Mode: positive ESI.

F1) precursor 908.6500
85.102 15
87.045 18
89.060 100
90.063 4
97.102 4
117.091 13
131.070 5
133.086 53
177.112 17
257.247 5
C44H94NO17+; most likely C44H90O17 as [M+NH4]+. No structure assigned. RT 326 s.
Chance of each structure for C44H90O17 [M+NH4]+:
CCCCCCCCCCCCOCCOCCOCCOCCOCCOCCOCCOCCOCCOCCOCCOCCOCCOCCOCCOCCO: 30%
none of these: 70%
Peak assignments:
85.102: C6H13+
87.045: C4H7O2+
89.060: C4H9O2+
97.102: C7H13+
117.091: C6H13O2+
131.070: C6H11O3+
177.112: C8H17O4+
257.247: C16H33O2+

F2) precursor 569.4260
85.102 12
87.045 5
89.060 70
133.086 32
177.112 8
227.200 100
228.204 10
Composition C29H61O10+; not identified further. Likely class: Organooxygen compounds. RT 323 s.
Peak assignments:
85.102: C6H13+
87.045: C4H7O2+
89.060: C4H9O2+
177.112: C8H17O4+
227.200: C14H27O2+

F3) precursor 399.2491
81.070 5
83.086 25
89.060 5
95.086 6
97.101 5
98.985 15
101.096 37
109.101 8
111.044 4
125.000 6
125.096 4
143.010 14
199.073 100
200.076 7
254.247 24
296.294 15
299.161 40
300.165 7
C18H39O7P, [M+H]+: Tri(butoxyethyl)phosphate or an isomer (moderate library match). CCCCOCCOP(=O)(OCCOCCCC)OCCOCCCC. Belongs to Organic phosphoric acids and derivatives. RT 325 s.
Peak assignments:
83.086: C6H11+
98.985: H4O4P+
101.096: C6H13O+
125.000: C2H6O4P+
143.010: C2H8O5P+
199.073: C6H16O5P+
299.161: C12H28O6P+

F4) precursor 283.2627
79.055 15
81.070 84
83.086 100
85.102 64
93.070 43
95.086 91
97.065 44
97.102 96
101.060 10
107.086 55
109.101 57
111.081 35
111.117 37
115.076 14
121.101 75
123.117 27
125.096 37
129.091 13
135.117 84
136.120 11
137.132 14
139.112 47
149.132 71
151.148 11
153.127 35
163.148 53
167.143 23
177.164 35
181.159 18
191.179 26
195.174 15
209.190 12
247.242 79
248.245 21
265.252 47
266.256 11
Composition C18H35O2+; not identified further. RT 327 s.
Peak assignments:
79.055: C6H7+
81.070: C6H9+
83.086: C6H11+
85.102: C6H13+
93.070: C7H9+
95.086: C7H11+
97.065: C6H9O+
97.102: C7H13+
101.060: C5H9O2+
107.086: C8H11+
109.101: C8H13+
111.081: C7H11O+
111.117: C8H15+
115.076: C6H11O2+
121.101: C9H13+
123.117: C9H15+
125.096: C8H13O+
129.091: C7H13O2+
135.117: C10H15+
137.132: C10H17+
139.112: C9H15O+
149.132: C11H17+
151.148: C11H19+
153.127: C10H17O+
167.143: C11H19O+
181.159: C12H21O+
195.174: C13H23O+ loss of C5H12O
209.190: C14H25O+ loss of C4H10O
247.242: C18H31+ loss of 2 H2O
265.252: C18H33O+ loss of H2O

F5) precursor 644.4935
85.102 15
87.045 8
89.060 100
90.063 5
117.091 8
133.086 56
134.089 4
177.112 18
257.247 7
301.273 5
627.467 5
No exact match. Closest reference: Polidocanol, CCCCCCCCCCCCOCCOCCOCCOCCOCCOCCOCCOCCOCCO ([M+NH4]+ 600.4681), shifted by +44.0262 (+C2H4O). So [M+NH4]+ of C32H66O11. Treat the relationship as a lead only. RT 330 s.
Peak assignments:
85.102: C6H13+
87.045: C4H7O2+
89.060: C4H9O2+
117.091: C6H13O2+
177.112: C8H17O4+
257.247: C16H33O2+
301.273: C18H37O3+
627.467: C32H67O11+ loss of NH3

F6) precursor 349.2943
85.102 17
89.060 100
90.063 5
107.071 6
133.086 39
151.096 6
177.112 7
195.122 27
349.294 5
Composition C19H41O5+; not identified further. Likely class: Organooxygen compounds. RT 325 s.
Peak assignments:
85.102: C6H13+
107.071: C4H11O3+
151.096: C6H15O4+
195.122: C8H19O5+
349.294: C19H41O5+ precursor

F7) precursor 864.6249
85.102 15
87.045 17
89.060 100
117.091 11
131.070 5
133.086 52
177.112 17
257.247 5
C42H90NO16+; most likely C42H86O16 as [M+NH4]+. No structure assigned. Likely class: Organooxygen compounds. RT 327 s.
Chance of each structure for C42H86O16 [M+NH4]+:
CCCCCCCCCCCCOCCOCCOCCOCCOCCOCCOCCOCCOCCOCCOCCOCCOCCOCCOCCO: 30%
none of these: 70%
Peak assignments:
85.102: C6H13+
87.045: C4H7O2+
89.060: C4H9O2+
117.091: C6H13O2+
131.070: C6H11O3+
177.112: C8H17O4+
257.247: C16H33O2+

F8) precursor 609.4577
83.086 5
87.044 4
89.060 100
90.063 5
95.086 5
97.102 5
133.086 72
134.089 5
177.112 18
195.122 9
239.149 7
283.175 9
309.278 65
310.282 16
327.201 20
Composition C32H65O10+; not identified further. This ion alone may not settle the call. RT 327 s.
Peak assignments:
83.086: C6H11+
87.044: C4H7O2+
89.060: C4H9O2+
95.086: C7H11+
97.102: C7H13+
177.112: C8H17O4+
195.122: C8H19O5+
239.149: C10H23O6+
283.175: C12H27O7+
309.278: C20H37O2+
327.201: C14H31O8+

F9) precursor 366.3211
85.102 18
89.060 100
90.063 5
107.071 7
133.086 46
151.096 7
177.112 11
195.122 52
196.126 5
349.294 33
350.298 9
C19H44NO5+; most likely C19H40O5 as [M+NH4]+. No structure assigned. Likely class: Organooxygen compounds. RT 326 s.
Chance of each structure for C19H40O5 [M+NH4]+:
2-[2-[2-(2-undecoxyethoxy)ethoxy]ethoxy]ethanol, CCCCCCCCCCCOCCOCCOCCOCCO: 49%
none of these: 51%
Peak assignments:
85.102: C6H13+
107.071: C4H11O3+
151.096: C6H15O4+
195.122: C8H19O5+
349.294: C19H41O5+ loss of NH3

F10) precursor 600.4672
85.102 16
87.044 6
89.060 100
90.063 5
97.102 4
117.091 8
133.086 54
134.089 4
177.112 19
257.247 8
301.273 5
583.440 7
C30H66NO10+; most likely C30H62O10 as [M+NH4]+. No structure assigned. RT 331 s.
Chance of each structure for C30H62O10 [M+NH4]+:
CCCCCCCCCCOCC(C)OCC(C)OCCOCCOCCOCCOCCOCCOCCO: 51%
Polidocanol, CCCCCCCCCCCCOCCOCCOCCOCCOCCOCCOCCOCCOCCO: 3%
none of these: 46%
Peak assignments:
85.102: C6H13+
87.044: C4H7O2+
89.060: C4H9O2+
97.102: C7H13+
117.091: C6H13O2+
177.112: C8H17O4+
257.247: C16H33O2+
301.273: C18H37O3+
583.440: C30H63O10+ loss of NH3

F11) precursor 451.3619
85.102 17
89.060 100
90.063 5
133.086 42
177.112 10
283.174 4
Composition C24H51O7+; not identified further. RT 332 s.
Peak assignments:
85.102: C6H13+
283.174: C12H27O7+

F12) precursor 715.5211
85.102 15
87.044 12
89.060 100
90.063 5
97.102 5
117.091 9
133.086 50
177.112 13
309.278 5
Composition C36H75O13+; not identified further. Likely class: Organooxygen compounds. RT 329 s.
Peak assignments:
85.102: C6H13+
87.044: C4H7O2+
89.060: C4H9O2+
97.102: C7H13+
117.091: C6H13O2+
177.112: C8H17O4+
309.278: C20H37O2+

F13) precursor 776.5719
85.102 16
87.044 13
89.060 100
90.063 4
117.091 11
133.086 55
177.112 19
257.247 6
C38H82NO14+; most likely C38H78O14 as [M+NH4]+. No structure assigned. RT 328 s.
Chance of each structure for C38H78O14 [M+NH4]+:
CCCCCCCCCCCCOCCOCCOCCOCCOCCOCCOCCOCCOCCOCCOCCOCCOCCO: 30%
none of these: 70%
Peak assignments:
85.102: C6H13+
87.044: C4H7O2+
89.060: C4H9O2+
117.091: C6H13O2+
177.112: C8H17O4+
257.247: C16H33O2+

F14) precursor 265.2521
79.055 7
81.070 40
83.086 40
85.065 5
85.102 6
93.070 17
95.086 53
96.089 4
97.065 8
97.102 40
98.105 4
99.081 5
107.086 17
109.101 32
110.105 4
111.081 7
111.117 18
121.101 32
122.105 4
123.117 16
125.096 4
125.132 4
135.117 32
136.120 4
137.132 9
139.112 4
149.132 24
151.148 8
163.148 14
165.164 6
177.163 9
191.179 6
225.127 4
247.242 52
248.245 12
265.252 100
Composition C18H33O+; not identified further. Likely class: Fatty Acyls. RT 327 s.
Peak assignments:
79.055: C6H7+
81.070: C6H9+
83.086: C6H11+
85.065: C5H9O+
85.102: C6H13+
93.070: C7H9+
95.086: C7H11+
97.065: C6H9O+
97.102: C7H13+
99.081: C6H11O+
107.086: C8H11+
109.101: C8H13+
111.081: C7H11O+
111.117: C8H15+
121.101: C9H13+
123.117: C9H15+
125.096: C8H13O+
125.132: C9H17+
135.117: C10H15+
137.132: C10H17+
139.112: C9H15O+
149.132: C11H17+
151.148: C11H19+
163.148: C12H19+
165.164: C12H21+
177.163: C13H21+ loss of C5H12O
191.179: C14H23+ loss of C4H10O
247.242: C18H31+ loss of H2O
265.252: C18H33O+ precursor

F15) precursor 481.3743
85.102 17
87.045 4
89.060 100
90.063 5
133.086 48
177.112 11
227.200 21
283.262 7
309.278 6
C25H53O8+; most likely C25H52O8 as [M+H]+. No structure assigned. Likely class: Organooxygen compounds. RT 323 s.
Chance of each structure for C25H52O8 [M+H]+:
CCCCCCCCCCCOCCOCCOCCOCCOCCOCCOCCO: 34%
none of these: 66%
Peak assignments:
85.102: C6H13+
87.045: C4H7O2+
89.060: C4H9O2+
177.112: C8H17O4+
227.200: C14H27O2+

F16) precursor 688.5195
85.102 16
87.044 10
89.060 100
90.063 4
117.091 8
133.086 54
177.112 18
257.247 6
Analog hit: Polidocanol | CCCCCCCCCCCCOCCOCCOCCOCCOCCOCCOCCOCCOCCO | [M+NH4]+ | delta +88.0524 | +C4H8O2. That gives C34H70O12 ([M+NH4]+). Treat the relationship as a lead only. RT 329 s.
Peak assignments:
85.102: C6H13+
87.044: C4H7O2+
89.060: C4H9O2+
117.091: C6H13O2+
177.112: C8H17O4+
257.247: C16H33O2+

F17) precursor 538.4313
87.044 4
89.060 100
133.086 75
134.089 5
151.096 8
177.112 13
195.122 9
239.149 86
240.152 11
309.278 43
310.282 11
C28H60NO8+; most likely C28H56O8 as [M+NH4]+. No structure assigned. RT 328 s.
Peak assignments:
87.044: C4H7O2+
151.096: C6H15O4+
195.122: C8H19O5+
239.149: C10H23O6+

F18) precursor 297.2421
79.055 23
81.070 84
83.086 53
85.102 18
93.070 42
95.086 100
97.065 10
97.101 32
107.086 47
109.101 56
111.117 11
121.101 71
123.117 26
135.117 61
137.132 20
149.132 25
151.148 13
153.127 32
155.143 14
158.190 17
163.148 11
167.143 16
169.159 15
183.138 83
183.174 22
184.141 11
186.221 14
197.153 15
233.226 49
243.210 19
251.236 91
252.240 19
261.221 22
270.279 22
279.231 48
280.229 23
Composition C18H33O3+; not identified further. RT 328 s.
Peak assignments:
79.055: C6H7+
81.070: C6H9+
83.086: C6H11+
85.102: C6H13+
93.070: C7H9+
95.086: C7H11+
97.065: C6H9O+
97.101: C7H13+
107.086: C8H11+
109.101: C8H13+
111.117: C8H15+
121.101: C9H13+
123.117: C9H15+
135.117: C10H15+
137.132: C10H17+
149.132: C11H17+
151.148: C11H19+
153.127: C10H17O+
155.143: C10H19O+
163.148: C12H19+
167.143: C11H19O+
169.159: C11H21O+
183.138: C11H19O2+
183.174: C12H23O+
197.153: C12H21O2+
233.226: C17H29+ loss of CH2O2 + H2O
243.210: C18H27+ loss of 3 H2O
251.236: C17H31O+ loss of CH2O2
261.221: C18H29O+ loss of 2 H2O
279.231: C18H31O2+ loss of H2O

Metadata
Source given for the study: environmental samples
Acquired on: Q Exactive
Extract: 50% ethanol swab
Material: surface swab
Setting: roommates apartment
Study: MS Human Habitat Group 4
